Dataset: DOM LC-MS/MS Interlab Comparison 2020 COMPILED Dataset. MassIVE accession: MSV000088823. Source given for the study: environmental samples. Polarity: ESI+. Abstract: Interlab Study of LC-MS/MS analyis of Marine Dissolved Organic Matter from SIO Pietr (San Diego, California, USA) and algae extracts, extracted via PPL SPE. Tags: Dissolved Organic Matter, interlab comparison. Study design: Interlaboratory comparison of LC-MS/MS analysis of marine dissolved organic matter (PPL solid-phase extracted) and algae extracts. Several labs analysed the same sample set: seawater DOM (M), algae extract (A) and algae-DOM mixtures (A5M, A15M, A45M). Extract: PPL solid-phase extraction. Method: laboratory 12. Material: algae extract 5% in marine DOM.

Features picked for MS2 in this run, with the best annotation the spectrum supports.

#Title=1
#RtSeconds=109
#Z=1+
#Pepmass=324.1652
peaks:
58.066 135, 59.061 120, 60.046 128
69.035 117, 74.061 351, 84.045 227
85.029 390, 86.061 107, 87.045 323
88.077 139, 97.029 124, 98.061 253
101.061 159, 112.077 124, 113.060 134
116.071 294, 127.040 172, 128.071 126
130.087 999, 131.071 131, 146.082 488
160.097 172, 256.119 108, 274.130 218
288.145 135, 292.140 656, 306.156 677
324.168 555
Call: Ion C13H26NO8+, likely [M+H]+ of C13H25NO8; structure open. Likely class: Organooxygen compounds.

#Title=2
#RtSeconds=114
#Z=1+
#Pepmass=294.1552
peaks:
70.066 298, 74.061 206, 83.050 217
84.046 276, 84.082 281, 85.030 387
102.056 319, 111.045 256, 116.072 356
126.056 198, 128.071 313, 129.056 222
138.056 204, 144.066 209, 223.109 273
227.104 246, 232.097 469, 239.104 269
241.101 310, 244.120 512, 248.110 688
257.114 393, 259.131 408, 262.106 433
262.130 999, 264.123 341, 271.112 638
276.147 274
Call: Ion C12H24NO7+, likely [M+H]+ of C12H23NO7; structure open.

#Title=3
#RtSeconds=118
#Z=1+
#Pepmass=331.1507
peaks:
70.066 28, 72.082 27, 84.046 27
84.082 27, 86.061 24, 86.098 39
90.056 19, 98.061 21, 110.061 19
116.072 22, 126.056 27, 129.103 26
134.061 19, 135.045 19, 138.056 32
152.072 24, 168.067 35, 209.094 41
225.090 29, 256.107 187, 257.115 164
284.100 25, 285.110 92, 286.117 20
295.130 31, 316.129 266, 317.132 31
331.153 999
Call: Ion C14H23N2O7+, likely [M+H]+ of C14H22N2O7; structure open.

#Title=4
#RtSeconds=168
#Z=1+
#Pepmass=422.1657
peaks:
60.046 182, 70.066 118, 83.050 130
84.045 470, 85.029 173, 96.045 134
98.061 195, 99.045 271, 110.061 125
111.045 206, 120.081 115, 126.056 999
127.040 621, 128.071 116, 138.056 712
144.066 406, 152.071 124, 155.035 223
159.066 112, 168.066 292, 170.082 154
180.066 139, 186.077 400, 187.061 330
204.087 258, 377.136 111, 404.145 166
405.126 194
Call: Composition C17H28NO11+; not identified further. Likely class: Organooxygen compounds.

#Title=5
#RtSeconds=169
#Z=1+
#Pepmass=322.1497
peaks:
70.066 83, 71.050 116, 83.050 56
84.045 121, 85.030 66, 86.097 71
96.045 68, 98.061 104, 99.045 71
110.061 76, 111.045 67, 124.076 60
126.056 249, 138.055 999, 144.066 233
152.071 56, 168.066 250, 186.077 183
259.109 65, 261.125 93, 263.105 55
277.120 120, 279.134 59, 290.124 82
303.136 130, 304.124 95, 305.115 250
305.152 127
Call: Ion C13H24NO8+, likely [M+H]+ of C13H23NO8; structure open. Likely class: Organooxygen compounds.

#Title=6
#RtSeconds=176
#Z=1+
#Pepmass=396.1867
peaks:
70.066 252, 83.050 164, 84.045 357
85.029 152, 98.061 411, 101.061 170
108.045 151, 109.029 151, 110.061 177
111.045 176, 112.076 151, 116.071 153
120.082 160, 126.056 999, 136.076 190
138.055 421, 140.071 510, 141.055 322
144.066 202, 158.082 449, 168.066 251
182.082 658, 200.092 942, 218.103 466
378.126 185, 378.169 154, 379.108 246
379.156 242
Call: Ion C16H30NO10+, likely [M+H]+ of C16H29NO10; structure open. Likely class: Organooxygen compounds.

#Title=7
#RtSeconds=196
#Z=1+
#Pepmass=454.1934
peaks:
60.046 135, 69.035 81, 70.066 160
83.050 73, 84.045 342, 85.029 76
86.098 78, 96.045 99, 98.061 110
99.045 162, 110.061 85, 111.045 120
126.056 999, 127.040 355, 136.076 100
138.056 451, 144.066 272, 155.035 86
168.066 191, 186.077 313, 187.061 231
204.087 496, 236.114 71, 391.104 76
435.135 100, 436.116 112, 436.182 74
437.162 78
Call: Ion C18H32NO12+, likely [M+H]+ of C18H31NO12; structure open. Likely class: Organooxygen compounds.

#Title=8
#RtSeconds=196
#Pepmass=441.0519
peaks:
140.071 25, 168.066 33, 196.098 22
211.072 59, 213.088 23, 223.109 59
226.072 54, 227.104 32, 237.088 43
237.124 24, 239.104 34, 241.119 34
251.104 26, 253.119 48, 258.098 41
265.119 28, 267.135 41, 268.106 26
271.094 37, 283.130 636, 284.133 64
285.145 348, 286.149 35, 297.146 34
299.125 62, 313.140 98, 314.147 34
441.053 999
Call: Not annotated.

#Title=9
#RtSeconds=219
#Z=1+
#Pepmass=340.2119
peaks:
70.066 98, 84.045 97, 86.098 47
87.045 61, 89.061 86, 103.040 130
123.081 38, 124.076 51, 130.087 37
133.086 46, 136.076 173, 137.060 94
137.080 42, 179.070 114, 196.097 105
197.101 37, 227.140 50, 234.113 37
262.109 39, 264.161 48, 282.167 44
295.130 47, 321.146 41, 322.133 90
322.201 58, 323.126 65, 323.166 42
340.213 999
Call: Composition C18H30NO5+; not identified further.

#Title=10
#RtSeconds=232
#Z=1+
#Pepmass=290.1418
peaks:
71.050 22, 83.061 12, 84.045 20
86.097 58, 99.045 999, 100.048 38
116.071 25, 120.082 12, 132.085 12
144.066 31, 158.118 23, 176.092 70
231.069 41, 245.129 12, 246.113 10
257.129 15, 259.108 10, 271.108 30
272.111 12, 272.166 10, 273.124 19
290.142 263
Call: Composition C13H24NO4S+; not identified further.

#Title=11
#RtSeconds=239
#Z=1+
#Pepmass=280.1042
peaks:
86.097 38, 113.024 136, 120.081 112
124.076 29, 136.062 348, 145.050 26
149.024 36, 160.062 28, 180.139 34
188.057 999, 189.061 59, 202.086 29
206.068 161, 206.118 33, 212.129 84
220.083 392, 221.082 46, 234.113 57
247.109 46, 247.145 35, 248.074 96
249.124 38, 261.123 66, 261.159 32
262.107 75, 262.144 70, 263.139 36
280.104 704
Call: Ion C11H14N5O4+, likely [M+H]+ of C11H13N5O4; structure open. Likely class: Carboxylic acids and derivatives.
Chance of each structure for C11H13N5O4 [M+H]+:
  COC(=O)CC(Nc1ncnc2nc[nH]c12)C(=O)OC (in silico) 0.17
  other 0.83

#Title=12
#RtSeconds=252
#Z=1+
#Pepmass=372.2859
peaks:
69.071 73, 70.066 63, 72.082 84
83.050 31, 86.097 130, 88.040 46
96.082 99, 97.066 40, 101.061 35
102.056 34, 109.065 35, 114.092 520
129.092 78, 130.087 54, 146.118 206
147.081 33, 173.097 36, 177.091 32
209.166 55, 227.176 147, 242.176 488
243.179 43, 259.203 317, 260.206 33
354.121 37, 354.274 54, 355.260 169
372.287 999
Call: Ion C19H38N3O4+, likely [M+H]+ of C19H37N3O4; structure open.

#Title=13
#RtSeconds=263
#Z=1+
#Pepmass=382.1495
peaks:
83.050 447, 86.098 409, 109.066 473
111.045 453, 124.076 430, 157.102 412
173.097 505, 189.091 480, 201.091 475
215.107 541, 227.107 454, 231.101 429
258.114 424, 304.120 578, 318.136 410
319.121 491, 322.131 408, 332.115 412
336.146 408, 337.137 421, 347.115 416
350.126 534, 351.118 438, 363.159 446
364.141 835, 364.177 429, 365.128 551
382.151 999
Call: Composition C18H24NO8+; not identified further.

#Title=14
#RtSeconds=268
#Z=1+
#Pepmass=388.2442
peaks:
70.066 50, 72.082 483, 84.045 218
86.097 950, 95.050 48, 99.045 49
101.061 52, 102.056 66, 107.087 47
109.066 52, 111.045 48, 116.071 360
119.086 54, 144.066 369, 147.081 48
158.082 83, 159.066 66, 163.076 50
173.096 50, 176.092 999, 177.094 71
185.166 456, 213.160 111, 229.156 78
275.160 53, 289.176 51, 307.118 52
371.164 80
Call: Ion C18H34N3O6+, likely [M+H]+ of C18H33N3O6; structure open. Likely class: Polypeptides.

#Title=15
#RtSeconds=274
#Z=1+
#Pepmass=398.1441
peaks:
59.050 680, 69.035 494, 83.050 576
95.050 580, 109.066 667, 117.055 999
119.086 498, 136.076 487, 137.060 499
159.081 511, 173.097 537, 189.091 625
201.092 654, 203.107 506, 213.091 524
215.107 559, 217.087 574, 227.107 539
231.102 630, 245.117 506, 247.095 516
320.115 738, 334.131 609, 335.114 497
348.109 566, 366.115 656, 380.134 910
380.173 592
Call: Composition C18H24NO9+; not identified further.

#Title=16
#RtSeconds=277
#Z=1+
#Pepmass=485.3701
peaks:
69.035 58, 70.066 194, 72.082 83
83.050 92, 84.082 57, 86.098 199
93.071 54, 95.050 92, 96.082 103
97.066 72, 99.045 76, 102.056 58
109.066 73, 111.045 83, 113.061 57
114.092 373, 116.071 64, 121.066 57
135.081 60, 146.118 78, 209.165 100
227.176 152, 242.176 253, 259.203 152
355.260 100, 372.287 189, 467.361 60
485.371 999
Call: Ion C25H49N4O5+, likely [M+H]+ of C25H48N4O5; structure open.
Chance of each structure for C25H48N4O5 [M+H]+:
  COC(=O)CCCCCNC(=O)CCCCCNC(=O)CCCCCNC(=O)CCCCCN (in silico) 0.13
  other 0.87

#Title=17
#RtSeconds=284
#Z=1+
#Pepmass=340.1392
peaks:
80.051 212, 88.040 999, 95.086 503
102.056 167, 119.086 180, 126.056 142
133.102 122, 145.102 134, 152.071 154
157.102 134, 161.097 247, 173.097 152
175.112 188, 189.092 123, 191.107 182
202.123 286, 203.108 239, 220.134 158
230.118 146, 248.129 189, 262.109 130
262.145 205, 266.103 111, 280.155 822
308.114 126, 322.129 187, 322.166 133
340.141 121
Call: Composition C16H22NO7+; not identified further.

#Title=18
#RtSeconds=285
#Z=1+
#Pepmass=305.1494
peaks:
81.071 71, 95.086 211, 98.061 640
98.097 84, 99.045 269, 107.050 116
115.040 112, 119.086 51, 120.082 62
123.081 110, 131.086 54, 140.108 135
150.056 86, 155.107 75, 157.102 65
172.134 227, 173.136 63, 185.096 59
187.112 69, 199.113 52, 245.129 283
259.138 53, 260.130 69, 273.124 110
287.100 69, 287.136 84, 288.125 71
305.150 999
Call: Composition C16H21N2O4+; not identified further.

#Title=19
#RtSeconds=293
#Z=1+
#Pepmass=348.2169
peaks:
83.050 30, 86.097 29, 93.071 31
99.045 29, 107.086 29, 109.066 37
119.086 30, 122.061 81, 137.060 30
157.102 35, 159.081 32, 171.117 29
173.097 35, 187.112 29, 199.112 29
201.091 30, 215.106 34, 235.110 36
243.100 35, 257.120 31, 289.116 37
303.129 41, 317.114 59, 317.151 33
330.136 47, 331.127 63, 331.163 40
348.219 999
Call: Composition C20H30NO4+; not identified further.

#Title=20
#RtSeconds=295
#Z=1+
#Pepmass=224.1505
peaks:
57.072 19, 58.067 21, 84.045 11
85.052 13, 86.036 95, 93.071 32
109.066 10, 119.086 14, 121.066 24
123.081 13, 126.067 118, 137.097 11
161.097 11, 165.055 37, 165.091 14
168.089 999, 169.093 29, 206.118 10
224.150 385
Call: Ion C10H18N5O+, likely [M+H]+ of C10H17N5O; structure open. Likely class: Triazines.
Chance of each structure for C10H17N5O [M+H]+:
  CC(C)(C)Nc1nc(NC2CC2)nc(=O)[nH]1 0.49
  C=CCOc1nc(N)nc(NC(C)(C)C)n1 (in silico) 0.04
  other 0.47

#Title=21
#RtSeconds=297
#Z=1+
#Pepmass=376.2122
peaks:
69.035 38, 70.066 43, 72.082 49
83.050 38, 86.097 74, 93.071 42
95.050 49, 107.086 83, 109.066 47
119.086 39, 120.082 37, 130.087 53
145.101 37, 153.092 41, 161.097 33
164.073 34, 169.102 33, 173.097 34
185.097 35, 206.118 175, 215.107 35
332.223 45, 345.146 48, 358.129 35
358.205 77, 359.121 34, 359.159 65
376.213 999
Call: Tentative composition C21H30NO5+.

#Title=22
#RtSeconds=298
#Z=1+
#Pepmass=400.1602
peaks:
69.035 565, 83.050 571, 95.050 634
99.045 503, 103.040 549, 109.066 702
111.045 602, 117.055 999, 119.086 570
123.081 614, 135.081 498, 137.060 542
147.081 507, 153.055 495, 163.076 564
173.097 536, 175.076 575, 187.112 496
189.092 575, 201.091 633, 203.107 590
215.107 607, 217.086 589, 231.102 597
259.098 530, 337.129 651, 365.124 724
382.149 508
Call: Composition C18H26NO9+; not identified further.
